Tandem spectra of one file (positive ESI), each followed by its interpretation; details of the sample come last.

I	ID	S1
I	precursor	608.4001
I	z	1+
194.1173; 1.00 "C11H16NO2+"
453.3062; 0.78 "C23H41N4O5+"
481.3011; 0.67 "C24H41N4O6+"
114.0548; 0.51 "C5H8NO2+"
608.4018; 0.48 "C31H54N5O7+ (precursor)"
157.0969; 0.40 "C7H13N2O2+"
58.0653; 0.23 "C3H8N+"
100.1119; 0.19 "C6H14N+"
213.1594; 0.17 "C11H21N2O2+"
271.1648; 0.17 "C13H23N2O4+"
175.1075; 0.15 "C7H15N2O3+"
368.2551; 0.12
340.2223; 0.12 "C17H30N3O4+"
86.0599; 0.12 "C4H8NO+"
212.1280; 0.12 "C11H18NO3+"
454.3090; 0.11
482.3039; 0.10
184.0730; 0.07
283.1646; 0.06 "C14H23N2O4+"
166.1224; 0.06 "C10H16NO+"
255.1699; 0.06 "C13H23N2O3+"
182.1175; 0.06 "C10H16NO2+"
195.1209; 0.05
104.1068; 0.05 "C5H14NO+"
224.1645; 0.05 "C13H22NO2+"
70.0651; 0.05 "C4H8N+"
184.1333; 0.04 "C10H18NO2+"
186.1123; 0.04 "C9H16NO3+"
Assignment: C31H54N5O7+; most likely C31H53N5O7 as [M+H]+. No structure assigned. Class: Peptidomimetics. Eluted at 389 s.
Structure candidates for C31H53N5O7 [M+H]+, most likely first: CCC(C)C1NC(=O)C2CCCN2C(=O)C(C(C)CC)OC(=O)CCNC(=O)C(C)N(C)C(=O)C(C(C)CC)N(C)C1=O 7%; CCC(C)C1N=C(O)C2CCCN2C(=O)C(CC(C)C)OC(=O)CCN=C(O)C(C)N(C)C(=O)C(C(C)CC)N(C)C1=O 6%; not listed 87%

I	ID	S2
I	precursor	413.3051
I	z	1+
271.2050; 1.00 "C19H27O+"
253.1945; 0.64 "C19H25+"
413.3008; 0.36 "C27H41O3+ (precursor)"
157.1008; 0.24 "C12H13+"
214.1069; 0.19
121.1009; 0.16
159.1164; 0.14 "C12H15+"
182.1172; 0.14
147.1165; 0.13 "C11H15+"
272.2085; 0.13
109.1010; 0.11 "C8H13+"
107.0853; 0.10 "C8H11+"
133.1009; 0.08 "C10H13+"
145.1008; 0.08 "C11H13+"
254.1980; 0.08
175.1114; 0.08 "C12H15O+"
171.1164; 0.07 "C13H15+"
355.2628; 0.07 "C24H35O2+"
113.0594; 0.07 "C6H9O2+"
85.0646; 0.07 "C5H9O+"
95.0853; 0.06 "C7H11+"
197.1322; 0.06 "C15H17+"
143.0852; 0.05 "C11H11+"
170.1171; 0.05
394.2731; 0.05
225.1634; 0.05 "C17H21+"
81.0697; 0.05 "C6H9+"
213.1633; 0.05 "C16H21+"
Assignment: Composition C27H41O3+; not identified further. Class: Steroids and steroid derivatives. Eluted at 399 s.

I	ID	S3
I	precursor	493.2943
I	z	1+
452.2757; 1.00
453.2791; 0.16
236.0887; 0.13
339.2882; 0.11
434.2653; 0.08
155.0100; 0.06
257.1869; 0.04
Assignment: Unassigned. Eluted at 400 s.

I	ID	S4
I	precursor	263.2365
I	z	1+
263.2365; 1.00 "C18H31O+ (precursor)"
95.0853; 0.61 "C7H11+"
81.0697; 0.58 "C6H9+"
245.2259; 0.45 "C18H29+"
109.1010; 0.43 "C8H13+"
67.0542; 0.35 "C5H7+"
123.1166; 0.23 "C9H15+"
121.1010; 0.16
133.1009; 0.14 "C10H13+"
83.0854; 0.12 "C6H11+"
93.0697; 0.12 "C7H9+"
149.1322; 0.12 "C11H17+"
165.1635; 0.12 "C12H21+"
161.1321; 0.11 "C12H17+"
135.1166; 0.10 "C10H15+"
151.1478; 0.10 "C11H19+"
137.1323; 0.10 "C10H17+"
107.0853; 0.10 "C8H11+"
147.1166; 0.10 "C11H15+"
175.1478; 0.10 "C13H19+"
163.1478; 0.09 "C12H19+"
57.0701; 0.09 "C4H9+"
119.0853; 0.09 "C9H11+"
69.0698; 0.08 "C5H9+"
97.1010; 0.08 "C7H13+"
71.0854; 0.07 "C5H11+"
79.0541; 0.07 "C6H7+"
179.1791; 0.06 "C13H23+"
Assignment: Composition C18H31O+; not identified further. Class: Fatty Acyls. Eluted at 392 s.

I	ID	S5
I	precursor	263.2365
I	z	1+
263.2364; 1.00 "C18H31O+ (precursor)"
95.0853; 0.52 "C7H11+"
245.2259; 0.50 "C18H29+"
81.0697; 0.48 "C6H9+"
109.1010; 0.36 "C8H13+"
67.0542; 0.26 "C5H7+"
123.1165; 0.19 "C9H15+"
121.1009; 0.17
133.1009; 0.15 "C10H13+"
161.1321; 0.13 "C12H17+"
149.1321; 0.13 "C11H17+"
147.1165; 0.12 "C11H15+"
135.1166; 0.12 "C10H15+"
93.0697; 0.11 "C7H9+"
107.0853; 0.11 "C8H11+"
175.1478; 0.10 "C13H19+"
163.1478; 0.10 "C12H19+"
165.1634; 0.10 "C12H21+"
119.0853; 0.10 "C9H11+"
83.0853; 0.09 "C6H11+"
57.0701; 0.09 "C4H9+"
69.0698; 0.08 "C5H9+"
137.1322; 0.08 "C10H17+"
105.0697; 0.07 "C8H9+"
151.1478; 0.07 "C11H19+"
71.0855; 0.06 "C5H11+"
189.1634; 0.06 "C14H21+"
179.1790; 0.06 "C13H23+"
Assignment: Composition C18H31O+; not identified further. Class: Fatty Acyls. Eluted at 403 s.

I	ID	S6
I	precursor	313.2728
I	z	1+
313.2733; 1.00 "C19H37O3+ (precursor)"
57.0701; 0.36 "C4H9+"
71.0855; 0.31 "C5H11+"
85.1010; 0.21 "C6H13+"
95.0854; 0.19 "C7H11+"
81.0698; 0.12 "C6H9+"
57.0337; 0.12 "C3H5O+"
83.0854; 0.11 "C6H11+"
109.1010; 0.11 "C8H13+"
69.0699; 0.08 "C5H9+"
97.1010; 0.06 "C7H13+"
67.0543; 0.06 "C5H7+"
123.1167; 0.06 "C9H15+"
257.2474; 0.04 "C16H33O2+"
55.0545; 0.04 "C4H7+"
239.2363; 0.04 "C16H31O+"
62.0602; 0.04
294.2350; 0.02
103.0752; 0.02 "C5H11O2+"
89.0596; 0.02
137.1323; 0.02 "C10H17+"
272.2585; 0.02
111.1168; 0.02 "C8H15+"
273.0752; 0.02
91.0539; 0.02 "C7H7+"
Assignment: Composition C19H37O3+; not identified further. Class: Glycerolipids. Eluted at 402 s.

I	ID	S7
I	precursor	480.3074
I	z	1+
339.2885; 1.00 "C21H39O3+"
308.2941; 0.49 "C20H38NO+"
62.0602; 0.16 "C2H8NO+"
340.2919; 0.13
83.0854; 0.07 "C6H11+"
95.0854; 0.07 "C7H11+"
69.0699; 0.06 "C5H9+"
438.2606; 0.06 "C20H41NO7P+"
309.2975; 0.06
81.0698; 0.05 "C6H9+"
97.1010; 0.05 "C7H13+"
480.3072; 0.05 "C23H47NO7P+ (precursor)"
121.1009; 0.04
Assignment: Level 3: LPE 18:1 | C23H46NO7P | [M+H]+. Eluted at 397 s.

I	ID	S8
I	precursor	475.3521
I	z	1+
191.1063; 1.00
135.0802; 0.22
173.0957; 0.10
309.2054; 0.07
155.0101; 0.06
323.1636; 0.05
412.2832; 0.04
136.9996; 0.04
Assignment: Unassigned. Eluted at 401 s.

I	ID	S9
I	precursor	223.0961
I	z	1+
181.0856; 1.00 "C10H13O3+"
223.0960; 0.94 "C12H15O4+ (precursor)"
111.0439; 0.40 "C6H7O2+"
145.0646; 0.13 "C10H9O+"
205.0854; 0.11 "C12H13O3+"
191.0699; 0.09 "C11H11O3+"
81.0698; 0.08 "C6H9+"
95.0854; 0.08 "C7H11+"
163.0751; 0.07 "C10H11O2+"
147.0802; 0.06 "C10H11O+"
183.1012; 0.06
159.9689; 0.06
173.0595; 0.06 "C11H9O2+"
177.0907; 0.06 "C11H13O2+"
182.9848; 0.05
153.0907; 0.05 "C9H13O2+"
113.9634; 0.05
182.0903; 0.05
135.0802; 0.05 "C9H11O+"
179.1063; 0.05 "C11H15O2+"
141.9584; 0.05
119.0852; 0.05 "C9H11+"
135.0439; 0.04 "C8H7O2+"
200.9722; 0.04
Assignment: Composition C12H15O4+; not identified further. Eluted at 395 s.

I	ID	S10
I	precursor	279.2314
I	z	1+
95.0854; 1.00 "C7H11+"
81.0698; 0.95 "C6H9+"
67.0542; 0.68 "C5H7+"
279.2312; 0.46 "C18H31O2+ (precursor)"
109.1010; 0.38 "C8H13+"
123.1166; 0.27 "C9H15+"
137.1323; 0.23 "C10H17+"
173.1322; 0.13
69.0698; 0.09 "C5H9+"
121.1010; 0.09
151.1478; 0.09 "C11H19+"
135.1166; 0.09 "C10H15+"
83.0853; 0.08 "C6H11+"
149.1322; 0.08 "C11H17+"
93.0698; 0.08 "C7H9+"
107.0854; 0.08 "C8H11+"
209.1532; 0.08 "C13H21O2+"
195.1378; 0.06 "C12H19O2+"
159.1164; 0.05
261.2208; 0.05 "C18H29O+"
223.1690; 0.05 "C14H23O2+"
131.0854; 0.05 "C10H11+"
191.1426; 0.05 "C13H19O+"
187.1481; 0.05
147.1165; 0.05 "C11H15+"
97.1011; 0.05 "C7H13+"
79.0541; 0.04 "C6H7+"
55.0544; 0.04 "C4H7+"
Assignment: Composition C18H31O2+; not identified further. Class: Fatty Acyls. Eluted at 398 s.

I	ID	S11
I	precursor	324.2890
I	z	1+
62.0602; 1.00 "C2H8NO+"
307.2625; 0.34 "C20H35O2+"
324.2890; 0.30 "C20H38NO2+ (precursor)"
81.0698; 0.13 "C6H9+"
95.0854; 0.12 "C7H11+"
67.0543; 0.09 "C5H7+"
109.1011; 0.06 "C8H13+"
69.0699; 0.05 "C5H9+"
308.2658; 0.04
Assignment: Lipid NAE 18:2 (C20H37NO2, [M+H]+); chains and positions are not fixed. Eluted at 394 s.

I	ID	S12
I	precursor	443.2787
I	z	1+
443.2764; 1.00 "C27H39O5+ (precursor)"
83.0490; 0.84 "C5H7O+"
165.1271; 0.38 "C11H17O+"
383.2570; 0.27 "C25H35O3+"
81.0697; 0.26 "C6H9+"
133.1009; 0.24 "C10H13+"
107.0853; 0.23 "C8H11+"
55.0545; 0.23 "C4H7+"
135.1166; 0.23 "C10H15+"
121.1010; 0.23
95.0853; 0.22 "C7H11+"
214.1071; 0.22
109.0646; 0.19 "C7H9O+"
231.1376; 0.19 "C15H19O2+"
365.2464; 0.19 "C25H33O2+"
119.0853; 0.15 "C9H11+"
159.1165; 0.15 "C12H15+"
147.1166; 0.14 "C11H15+"
93.0697; 0.14 "C7H9+"
123.0802; 0.13 "C8H11O+"
267.1738; 0.13 "C19H23O+"
109.1010; 0.12 "C8H13+"
69.0698; 0.11 "C5H9+"
111.0801; 0.11 "C7H11O+"
145.1009; 0.11 "C11H13+"
315.1788; 0.10
97.0647; 0.10 "C6H9O+"
57.0701; 0.10 "C4H9+"
Assignment: Composition C27H39O5+; not identified further. Eluted at 399 s.

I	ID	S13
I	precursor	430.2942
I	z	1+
214.1069; 1.00 "C10H16NO4+"
412.2841; 0.81 "C26H38NO3+"
170.1172; 0.30 "C9H16NO2+ (*c1c(O)c(C(C)CC)n(C)c1O)"
182.1172; 0.20 "C10H16NO2+"
413.2881; 0.16
430.2957; 0.16 "C26H40NO4+ (precursor)"
394.2733; 0.15 "C26H36NO2+"
161.1321; 0.15 "C12H17+"
411.2885; 0.14
358.2368; 0.12 "C22H32NO3+ (*C1C=CC2CC(C)CC(C)C2C1C(=O)c1c(O)c(C(C)CC)n(C)c1O)"
340.2261; 0.12 "C22H30NO2+"
271.2054; 0.11
215.1103; 0.08
316.2269; 0.08 "C20H30NO2+"
196.0963; 0.07 "C10H14NO3+ (*C(=O)c1c(O)c(C(C)CC)n(C)c1O)"
213.1633; 0.07 "C16H21+"
231.1739; 0.06 "C16H23O+"
163.1478; 0.06 "C12H19+"
196.1329; 0.06 "C11H18NO2+"
388.2838; 0.05 "C24H38NO3+"
105.0696; 0.05 "C8H9+"
119.0854; 0.05 "C9H11+"
225.1635; 0.05 "C17H21+"
261.1849; 0.05 "C17H25O2+ (*C(=O)C1C2C(C)CC(C)CC2C=CC1C1(C)OC1C)"
253.1948; 0.05
171.1174; 0.04 "C13H15+"
243.1738; 0.04 "C17H23O+"
95.0853; 0.04 "C7H11+"
Assignment: [M+H]+ of C26H39NO4; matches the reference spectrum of CCC(C)c1c(O)c(C(=O)C2C3C(C)CC(C)CC3C=CC2C2(C)OC2C)c(O)n1C. Eluted at 393 s.

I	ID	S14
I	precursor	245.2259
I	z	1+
245.2260; 1.00 "C18H29+ (precursor)"
161.1322; 0.20 "C12H17+"
133.1010; 0.16 "C10H13+"
121.1010; 0.15
175.1478; 0.14 "C13H19+"
147.1166; 0.13 "C11H15+"
163.1478; 0.12 "C12H19+"
95.0854; 0.12 "C7H11+"
81.0698; 0.10 "C6H9+"
119.0854; 0.09 "C9H11+"
149.1322; 0.09 "C11H17+"
107.0854; 0.08 "C8H11+"
135.1166; 0.08 "C10H15+"
93.0697; 0.08 "C7H9+"
67.0542; 0.07 "C5H7+"
109.1010; 0.06 "C8H13+"
189.1634; 0.06 "C14H21+"
91.0541; 0.05 "C7H7+"
105.0697; 0.05 "C8H9+"
123.1166; 0.05 "C9H15+"
79.0541; 0.04 "C6H7+"
69.0699; 0.04 "C5H9+"
57.0701; 0.03 "C4H9+"
137.1324; 0.03 "C10H17+"
83.0853; 0.02 "C6H11+"
151.1478; 0.02 "C11H19+"
177.1635; 0.02 "C13H21+"
203.1793; 0.02 "C15H23+"
Assignment: Composition C18H29+; not identified further. Eluted at 393 s.

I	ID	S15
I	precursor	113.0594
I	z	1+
113.0595; 1.00 "C6H9O2+ (precursor)"
69.0335; 0.60 "C4H5O+"
96.0806; 0.07
70.0653; 0.04
79.0541; 0.04
67.0542; 0.03 "C5H7+"
69.0699; 0.03 "C5H9+"
Assignment: Composition C6H9O2+; not identified further. Eluted at 391 s.
Structure candidates for C6H10O3 [M+H-H2O]+, most likely first: (Hydroxyethyl)methacrylate, C=C(C)C(=O)OCCO 39%; not listed 61%

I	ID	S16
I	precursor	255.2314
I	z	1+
57.0701; 1.00 "C4H9+"
83.0854; 0.95 "C6H11+"
69.0699; 0.94 "C5H9+"
219.2103; 0.81 "C16H27+"
97.1010; 0.79 "C7H13+"
81.0698; 0.71 "C6H9+"
71.0855; 0.71 "C5H11+"
135.1166; 0.70 "C10H15+"
95.0854; 0.58 "C7H11+"
149.1322; 0.55
121.1010; 0.51
214.2161; 0.47
62.0602; 0.44
163.1478; 0.44
85.1010; 0.43 "C6H13+"
107.0854; 0.42 "C8H11+"
237.2207; 0.42 "C16H29O+"
97.0647; 0.40 "C6H9O+"
238.1798; 0.39
109.1010; 0.39 "C8H13+"
123.1167; 0.34 "C9H15+"
55.0545; 0.33 "C4H7+"
111.0803; 0.31 "C7H11O+"
93.0697; 0.31 "C7H9+"
139.1116; 0.30 "C9H15O+"
125.0960; 0.27 "C8H13O+"
67.0542; 0.26 "C5H7+"
153.1271; 0.25 "C10H17O+"
Assignment: Composition C16H31O2+; not identified further. Class: Fatty Acyls. Eluted at 394 s.

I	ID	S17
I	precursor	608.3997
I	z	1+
194.1172; 1.00 "C11H16NO2+"
453.3060; 0.77 "C23H41N4O5+"
481.3008; 0.70 "C24H41N4O6+"
114.0547; 0.49 "C5H8NO2+"
608.4021; 0.45 "C31H54N5O7+ (precursor)"
157.0968; 0.38 "C7H13N2O2+"
58.0653; 0.22 "C3H8N+"
100.1119; 0.19 "C6H14N+"
271.1648; 0.16 "C13H23N2O4+"
213.1592; 0.16 "C11H21N2O2+"
368.2546; 0.15 "C19H34N3O4+"
175.1073; 0.14 "C7H15N2O3+"
212.1276; 0.13 "C11H18NO3+"
86.0599; 0.12 "C4H8NO+"
340.2221; 0.11 "C17H30N3O4+"
454.3088; 0.09
482.3041; 0.08
283.1648; 0.07 "C14H23N2O4+"
255.1700; 0.06 "C13H23N2O3+"
182.1174; 0.06 "C10H16NO2+"
166.1224; 0.05 "C10H16NO+"
195.1206; 0.05
178.1223; 0.05 "C11H16NO+"
279.2059; 0.05 "C16H27N2O2+"
70.0650; 0.05 "C4H8N+"
224.1635; 0.05 "C13H22NO2+"
186.1124; 0.04 "C9H16NO3+"
184.1329; 0.04 "C10H18NO2+"
Assignment: C31H54N5O7+; most likely C31H53N5O7 as [M+H]+. No structure assigned. Eluted at 400 s.
Structure candidates for C31H53N5O7 [M+H]+, most likely first: CCC(C)C1NC(=O)C2CCCN2C(=O)C(C(C)CC)OC(=O)CCNC(=O)C(C)N(C)C(=O)C(C(C)CC)N(C)C1=O 7%; CCC(C)C1N=C(O)C2CCCN2C(=O)C(CC(C)C)OC(=O)CCN=C(O)C(C)N(C)C(=O)C(C(C)CC)N(C)C1=O 6%; not listed 87%

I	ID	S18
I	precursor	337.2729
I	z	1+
337.2730; 1.00 "C21H37O3+ (precursor)"
81.0698; 0.41 "C6H9+"
95.0854; 0.41 "C7H11+"
67.0543; 0.27 "C5H7+"
109.1010; 0.24 "C8H13+"
69.0699; 0.22 "C5H9+"
83.0854; 0.19 "C6H11+"
123.1166; 0.13 "C9H15+"
97.1011; 0.12 "C7H13+"
55.0545; 0.12 "C4H7+"
57.0337; 0.11 "C3H5O+"
263.2366; 0.11 "C18H31O+"
121.1010; 0.09
93.0698; 0.09 "C7H9+"
107.0854; 0.08 "C8H11+"
133.1010; 0.07 "C10H13+"
245.2261; 0.07 "C18H29+"
79.0541; 0.06 "C6H7+"
135.1166; 0.05 "C10H15+"
137.1323; 0.05 "C10H17+"
119.0854; 0.05 "C9H11+"
147.1165; 0.05 "C11H15+"
149.1323; 0.05 "C11H17+"
57.0701; 0.04 "C4H9+"
161.1321; 0.04 "C12H17+"
163.1478; 0.04 "C12H19+"
91.0541; 0.04 "C7H7+"
105.0697; 0.04 "C8H9+"
Assignment: Composition C21H37O3+; not identified further. Eluted at 392 s.

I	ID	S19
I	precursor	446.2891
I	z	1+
446.2889; 1.00 "C26H40NO5+ (precursor)"
214.1070; 0.49 "C10H16NO4+"
100.0391; 0.40 "C4H6NO2+"
161.1322; 0.37 "C12H17+"
428.2788; 0.32 "C26H38NO4+"
168.1017; 0.23 "C9H14NO2+"
410.2686; 0.18 "C26H36NO3+"
316.2263; 0.17 "C20H30NO2+"
261.1845; 0.13 "C17H25O2+"
57.0701; 0.11 "C4H9+"
105.0697; 0.11 "C8H9+"
212.0914; 0.10 "C10H14NO4+"
170.1172; 0.10 "C9H16NO2+"
285.1842; 0.10 "C19H25O2+"
171.1165; 0.10 "C13H15+"
194.0810; 0.09 "C10H12NO3+"
243.1741; 0.09 "C17H23O+"
230.1019; 0.09 "C10H16NO5+"
241.1946; 0.09 "C18H25+"
392.2578; 0.08 "C26H34NO2+"
119.0854; 0.08 "C9H11+"
215.1791; 0.07 "C16H23+"
189.1271; 0.07 "C13H17O+"
217.1947; 0.07 "C16H25+"
196.0966; 0.07 "C10H14NO3+"
356.2213; 0.07 "C22H30NO3+"
182.1175; 0.06 "C10H16NO2+"
181.0491; 0.06 "C9H9O4+"
Assignment: Composition C26H40NO5+; not identified further. Eluted at 397 s.

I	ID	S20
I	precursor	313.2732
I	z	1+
313.2729; 1.00 "C19H37O3+ (precursor)"
57.0701; 0.33 "C4H9+"
71.0855; 0.28 "C5H11+"
95.0854; 0.18 "C7H11+"
85.1010; 0.18 "C6H13+"
81.0698; 0.12 "C6H9+"
296.2940; 0.10
83.0854; 0.09 "C6H11+"
109.1010; 0.09 "C8H13+"
57.0337; 0.09 "C3H5O+"
69.0699; 0.07 "C5H9+"
67.0543; 0.06 "C5H7+"
97.1010; 0.06 "C7H13+"
123.1166; 0.04 "C9H15+"
257.2472; 0.03 "C16H33O2+"
239.2365; 0.03 "C16H31O+"
55.0545; 0.03 "C4H7+"
89.0595; 0.02
137.1323; 0.02 "C10H17+"
295.2065; 0.02
103.0754; 0.02 "C5H11O2+"
121.1007; 0.02
87.0261; 0.02
107.0852; 0.02 "C8H11+"
111.1166; 0.01 "C8H15+"
93.0698; 0.01 "C7H9+"
Assignment: Composition C19H37O3+; not identified further. Class: Glycerolipids. Eluted at 388 s.

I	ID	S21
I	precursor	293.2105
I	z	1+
275.2000; 1.00 "C18H27O2+"
293.2109; 0.80 "C18H29O3+ (precursor)"
257.0804; 0.62
125.0959; 0.45 "C8H13O+"
81.0686; 0.31
107.0490; 0.30 "C7H7O+"
163.1114; 0.28 "C11H15O+"
107.0854; 0.28 "C8H11+"
137.0596; 0.28 "C8H9O2+"
149.0959; 0.28 "C10H13O+"
93.0686; 0.22
95.0842; 0.22
67.0532; 0.21 "C5H7+"
109.0646; 0.21 "C7H9O+"
275.0914; 0.21
165.1271; 0.19 "C11H17O+"
133.1010; 0.19 "C10H13+"
95.0478; 0.19
151.1116; 0.18 "C10H15O+"
55.0535; 0.18 "C4H7+"
83.0843; 0.18
105.0685; 0.18
119.0854; 0.18 "C9H11+"
257.1897; 0.18 "C18H25O+"
109.1010; 0.17 "C8H13+"
69.0688; 0.17 "C5H9+"
121.1011; 0.17
79.0531; 0.17
Assignment: Composition C18H29O3+; not identified further. Eluted at 395 s.

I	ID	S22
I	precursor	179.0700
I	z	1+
179.0700; 1.00 "C10H11O3+ (precursor)"
161.0594; 0.40 "C10H9O2+"
95.0490; 0.30 "C6H7O+"
133.0646; 0.27 "C9H9O+"
119.0489; 0.23 "C8H7O+"
105.0697; 0.23 "C8H9+"
135.0438; 0.14 "C8H7O2+"
56.9650; 0.11
120.0443; 0.09
57.0337; 0.09 "C3H5O+"
137.0595; 0.09 "C8H9O2+"
81.0698; 0.08 "C6H9+"
91.0541; 0.08 "C7H7+"
151.0751; 0.07 "C9H11O2+"
58.0653; 0.07
95.0853; 0.07 "C7H11+"
107.0489; 0.07 "C7H7O+"
138.0545; 0.06
97.9911; 0.05
123.0437; 0.04 "C7H7O2+"
111.0439; 0.04 "C6H7O2+"
67.0542; 0.04 "C5H7+"
79.0541; 0.04 "C6H7+"
109.0647; 0.03 "C7H9O+"
93.0697; 0.03 "C7H9+"
121.0644; 0.03 "C8H9O+"
161.1322; 0.03
116.0016; 0.03
Assignment: C10H11O3+; most likely C10H10O3 as [M+H]+. No structure assigned. Eluted at 395 s.

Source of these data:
Sample origin: Alternaria
MS platform: Q Exactive
Preparation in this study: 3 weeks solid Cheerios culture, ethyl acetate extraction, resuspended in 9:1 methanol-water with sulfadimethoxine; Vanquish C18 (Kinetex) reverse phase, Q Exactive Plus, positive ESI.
Material: fungal culture extract
Extract: ethyl acetate
Time: 3 weeks
Method: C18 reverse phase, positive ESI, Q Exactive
Title: Chemical and Genetic Fungal Diversity
Tags: LCMS, ALTERNARIA
Repository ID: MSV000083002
